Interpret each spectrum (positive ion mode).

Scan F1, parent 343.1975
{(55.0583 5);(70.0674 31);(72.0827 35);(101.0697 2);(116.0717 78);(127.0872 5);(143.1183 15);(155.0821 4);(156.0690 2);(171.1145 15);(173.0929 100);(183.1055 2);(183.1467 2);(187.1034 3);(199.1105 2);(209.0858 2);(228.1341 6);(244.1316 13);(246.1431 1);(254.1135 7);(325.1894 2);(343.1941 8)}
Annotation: Ion C15H27N4O5+, likely [M+H]+ of C15H26N4O5; structure open. Class: Polypeptides. Confidence 0.94. Elutes at 1.8 min.
Fragment ions: m/z 254.1135 C11H16N3O4+ (loss of C4H11NO); m/z 228.1341 C10H18N3O3+; m/z 173.0929 C7H13N2O3+; m/z 171.1145 C8H15N2O2+; m/z 143.1183 C7H15N2O+; m/z 127.0872 C6H11N2O+; m/z 116.0717 C5H10NO2+

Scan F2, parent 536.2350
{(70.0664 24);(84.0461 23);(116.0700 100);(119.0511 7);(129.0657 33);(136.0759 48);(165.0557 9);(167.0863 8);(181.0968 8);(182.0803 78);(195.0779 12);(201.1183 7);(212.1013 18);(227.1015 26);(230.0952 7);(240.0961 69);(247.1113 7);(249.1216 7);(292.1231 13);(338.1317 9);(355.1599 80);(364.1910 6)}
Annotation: Ion C24H34N5O9+, likely [M+H]+ of C24H33N5O9; structure open. Confidence 0.98. Elutes at 1.8 min.
Fragment ions: m/z 338.1317 C10H20N5O8+; m/z 292.1231 C18H16N2O2+•; m/z 195.0779 C9H11N2O3+; m/z 181.0968 C9H13N2O2+; m/z 167.0863 C13H11+; m/z 165.0557 C9H9O3+; m/z 136.0759 C8H10NO+; m/z 129.0657 C5H9N2O2+; m/z 116.0700 C5H10NO2+; m/z 70.0664 C4H8N+

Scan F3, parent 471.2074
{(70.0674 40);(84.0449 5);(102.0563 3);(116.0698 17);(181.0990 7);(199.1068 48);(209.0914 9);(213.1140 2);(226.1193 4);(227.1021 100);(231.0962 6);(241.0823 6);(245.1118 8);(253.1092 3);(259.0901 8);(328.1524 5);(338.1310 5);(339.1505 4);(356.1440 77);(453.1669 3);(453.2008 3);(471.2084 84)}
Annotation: Ion C20H31N4O9+, likely [M+H]+ of C20H30N4O9; structure open. Class: Polypeptides. Confidence 0.98. Elutes at 1.7 min.
Fragment ions: m/z 471.2084 precursor; m/z 356.1440 C15H22N3O7+; m/z 328.1524 C14H22N3O6+; m/z 259.0901 C5H15N4O8+; m/z 241.0823 C10H13N2O5+; m/z 227.1021 C10H15N2O4+; m/z 209.0914 C10H13N2O3+; m/z 84.0449 C4H6NO+

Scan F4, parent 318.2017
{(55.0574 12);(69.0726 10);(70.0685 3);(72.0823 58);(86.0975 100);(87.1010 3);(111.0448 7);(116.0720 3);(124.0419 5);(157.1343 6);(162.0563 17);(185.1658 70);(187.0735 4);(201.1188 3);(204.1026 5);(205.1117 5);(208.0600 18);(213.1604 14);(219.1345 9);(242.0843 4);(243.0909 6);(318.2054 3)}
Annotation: Ion C14H28N3O5+, likely [M+H]+ of C14H27N3O5; structure open. Class: Polypeptides. Confidence 0.95. Elutes at 1.8 min.
Fragment ions: m/z 318.2054 precursor; m/z 219.1345 C9H19N2O4+ (loss of C5H9NO); m/z 213.1604 C11H21N2O2+; m/z 204.1026 C12H14NO2+; m/z 185.1658 C10H21N2O+; m/z 162.0563 C9H8NO2+; m/z 157.1343 C8H17N2O+; m/z 111.0448 C6H7O2+; m/z 86.0975 C5H12N+
Candidates for C14H27N3O5 [M+H]+, with the chance of each: Val-Ile-Ser, CCC(C)C(NC(=O)C(N)C(C)C)C(=O)NC(CO)C(=O)O: 0.13; Val-Leu-Ser, CC(C)CC(NC(=O)C(N)C(C)C)C(=O)NC(CO)C(=O)O: 0.06; Ile-Val-Ser, CCC(C)C(N)C(=O)NC(C(=O)NC(CO)C(=O)O)C(C)C: 0.06; Leu-Val-Ser, CC(C)CC(N)C(=O)NC(C(=O)NC(CO)C(=O)O)C(C)C: 0.03; something else: 0.72

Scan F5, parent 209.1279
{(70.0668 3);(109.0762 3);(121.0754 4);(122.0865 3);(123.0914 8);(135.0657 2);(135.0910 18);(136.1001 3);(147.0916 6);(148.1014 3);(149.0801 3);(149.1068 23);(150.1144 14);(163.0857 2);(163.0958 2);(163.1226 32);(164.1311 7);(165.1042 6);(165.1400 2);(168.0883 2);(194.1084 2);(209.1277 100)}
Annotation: Composition C11H17N2O2+; not identified further. Confidence 1.00. Elutes at 1.8 min.
Fragment ions: m/z 209.1277 precursor; m/z 165.1400 C10H17N2+ (loss of CO2); m/z 164.1311 C10H16N2+•; m/z 163.1226 C10H15N2+ (loss of CH2O2); m/z 149.1068 C9H13N2+ (loss of C2H4O2); m/z 147.0916 C9H11N2+ (loss of C2H6O2); m/z 135.0910 C8H11N2+ (loss of C3H6O2); m/z 123.0914 C7H11N2+ (loss of C4H6O2); m/z 121.0754 C7H9N2+ (loss of C4H8O2); m/z 109.0762 C6H9N2+

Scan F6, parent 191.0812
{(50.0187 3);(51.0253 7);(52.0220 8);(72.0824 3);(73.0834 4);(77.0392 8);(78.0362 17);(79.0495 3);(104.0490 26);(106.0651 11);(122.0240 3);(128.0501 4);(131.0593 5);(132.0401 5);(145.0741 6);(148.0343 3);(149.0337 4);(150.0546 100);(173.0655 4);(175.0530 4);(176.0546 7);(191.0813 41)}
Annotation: Composition C10H11N2O2+; not identified further. May be an in-source fragment. Confidence 0.98. Elutes at 1.8 min.
Fragment ions: m/z 191.0813 precursor; m/z 150.0546 C8H8NO2+ (loss of C2H3N); m/z 128.0501 C9H6N+ (loss of CH5NO2); m/z 106.0651 C7H8N+ (loss of C3H3NO2); m/z 104.0490 C7H6N+ (loss of C3H5NO2); m/z 77.0392 C6H5+

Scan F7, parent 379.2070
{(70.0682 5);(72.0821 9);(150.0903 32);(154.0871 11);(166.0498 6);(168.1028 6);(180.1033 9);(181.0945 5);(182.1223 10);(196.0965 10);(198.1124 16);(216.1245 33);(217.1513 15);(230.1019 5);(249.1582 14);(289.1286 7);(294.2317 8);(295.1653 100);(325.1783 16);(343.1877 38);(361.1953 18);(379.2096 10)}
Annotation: Ion C16H31N2O8+, likely [M+H]+ of C16H30N2O8; structure open. Class: Carboxylic acids and derivatives. Confidence 0.96. Elutes at 1.8 min.
Fragment ions: m/z 379.2096 precursor; m/z 343.1877 C16H27N2O6+ (loss of 2 H2O); m/z 325.1783 C16H25N2O5+ (loss of 3 H2O); m/z 295.1653 C15H23N2O4+ (loss of CH8O4); m/z 289.1286 C13H21O7+ (loss of C3H10N2O); m/z 230.1019 C10H16NO5+; m/z 216.1245 C10H18NO4+; m/z 198.1124 C10H16NO3+; m/z 196.0965 C10H14NO3+; m/z 180.1033 C10H14NO2+; m/z 168.1028 C9H14NO2+; m/z 166.0498 C8H8NO3+; m/z 154.0871 C8H12NO2+; m/z 72.0821 C4H10N+
Candidates for C16H30N2O8 [M+H]+, with the chance of each: CC(C)C(NC(=O)C(NCC(=O)C(O)C(O)C(O)CO)C(C)C)C(=O)O (in silico): 0.15; CC(C)C(NC(=O)C(NCC1(O)OCC(O)C(O)C1O)C(C)C)C(=O)O (in silico): 0.04; something else: 0.81

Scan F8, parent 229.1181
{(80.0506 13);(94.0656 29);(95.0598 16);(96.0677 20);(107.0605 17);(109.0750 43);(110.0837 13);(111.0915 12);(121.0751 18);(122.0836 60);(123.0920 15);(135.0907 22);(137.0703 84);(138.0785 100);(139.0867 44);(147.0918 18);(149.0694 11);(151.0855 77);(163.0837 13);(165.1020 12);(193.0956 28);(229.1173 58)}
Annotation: Ion C10H17N2O4+, likely [M+H]+ of C10H16N2O4; structure open. Class: Diazines. Confidence 0.95. Elutes at 1.8 min.
Fragment ions: m/z 229.1173 precursor; m/z 165.1020 C9H13N2O+ (loss of CH2O2 + H2O); m/z 147.0918 C9H11N2+ (loss of CH6O4); m/z 139.0867 C7H11N2O+ (loss of C3H6O3); m/z 138.0785 C7H10N2O+•; m/z 137.0703 C7H9N2O+ (loss of C3H8O3); m/z 123.0920 C7H11N2+; m/z 122.0836 C7H10N2+•; m/z 111.0915 C6H11N2+; m/z 107.0605 C6H7N2+; m/z 95.0598 C5H7N2+; m/z 94.0656 C6H8N+; m/z 80.0506 C5H6N+
Candidates for C10H16N2O4 [M+H]+, with the chance of each: 1-(5,6-dimethylpyrazin-2-yl)butane-1,2,3,4-tetrol, Cc1ncc(C(O)C(O)C(O)CO)nc1C: 0.20; something else: 0.80

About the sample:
Source given for the study: vinegar
MS platform: Agilent 5977B,  TripleTOF5600
Sample: material: commercial vinegar
Dataset: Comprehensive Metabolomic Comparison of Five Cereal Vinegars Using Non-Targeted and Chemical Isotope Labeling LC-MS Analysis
Tags: GC-MS, LC-MS
Accession: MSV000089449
